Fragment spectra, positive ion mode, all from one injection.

dict(title=1, prec_mz=353.0475, precursor_charge="1+", moz=[150.0542,151.0385,215.0855,243.0805,255.0802,261.0903,271.0747,272.0822,273.0907,287.0688,289.0851,316.1024,353.0469], intensity=[1,1,1,1,4,1,35,1,10,2,2,1,100], ion=["","","","","C19H11O+ loss of H2O4S","","C19H11O2+ loss of H2O3S","","C19H13O2+ loss of SO3","C19H11O3+ loss of H2O2S","C19H13O3+ loss of O2S","","precursor"])
ID: Best ion formula, uncertain: C19H13O5S+. Observed at 277 s.

dict(title=2, prec_mz=295.2115, precursor_charge="1+", moz=[59.0493,99.0074,103.0753,117.0907,152.9154,161.1168,252.2447], intensity=[100,6,24,12,6,7,7], ion=["C3H7O+","C4H3O3+ loss of C10H28O3","C5H11O2+ loss of C9H20O4","C6H13O2+ loss of C8H18O4","","C8H17O3+ loss of C6H14O3",""])
ID: C14H31O6+; most likely C14H30O6 as [M+H]+. No structure assigned. Class: Organooxygen compounds. Observed at 280 s.
Structure candidates for C14H30O6 [M+H]+, most likely first: 0.08 COCCOCCCOCCCOCCOCCOC (in silico); 0.06 CC(O)COCC(C)OCCOC(C)COCC(C)O; 0.05 CC(O)COC(C)COCCOCC(C)OCC(C)O; 0.03 OCCCOCCCOCCCOCCOCCCO (in silico); 0.78 something else

dict(title=3, prec_mz=257.1679, precursor_charge="1+", moz=[55.0543,75.0011,83.0851,93.0117,99.0854,175.0901,246.9041,257.1674], intensity=[7,6,12,50,4,31,5,100], ion=["C4H7+","","C6H11+ loss of C7H14N2OS","","","C7H15N2OS+ loss of C6H10","","precursor"])
ID: C13H25N2OS+; most likely C13H24N2OS as [M+H]+. No structure assigned. Observed at 306 s.

dict(title=4, prec_mz=418.2212, precursor_charge="1+", moz=[57.0337,61.0286,69.0335,83.0489,85.0281,91.0677,93.0697,105.0698,111.0440,119.0488,121.0647,129.0545,147.0649,158.9777,164.9668,267.1229,387.1794], intensity=[1,2,10,4,4,1,15,100,3,3,32,3,5,1,1,3,5], ion=["","","C4H5O+","","C4H5O2+","","C7H9+","C8H9+","","","C8H9O+","","C6H11O4+","","","","C22H27O6+ loss of CH5N"])
ID: Formula C23H28O6 ([M+NH4]+), rings plus double bonds: 10. No structure assigned. Observed at 357 s.

dict(title=5, prec_mz=402.3571, precursor_charge="1+", moz=[57.0700,71.0854,85.1012,99.9055,121.1373,234.9720,283.2329,283.2626,402.3567], intensity=[13,9,5,4,4,5,8,100,45], ion=["C4H9+","C5H11+","C6H13+","","","","","C18H35O2+ loss of C5H13NO2","precursor"])
ID: Composition C23H48NO4+; not identified further. Observed at 410 s.
Structure candidates for C23H48NO4 [M]+, most likely first: 0.37 2-hexadecanoyloxyethyl-bis(2-hydroxyethyl)-methylazanium, CCCCCCCCCCCCCCCC(=O)OCC[N+](C)(CCO)CCO; 0.63 something else

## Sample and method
MS platform: Q Exactive
This injection: run type: blank
Title: BAAT knockout mouse metabolome
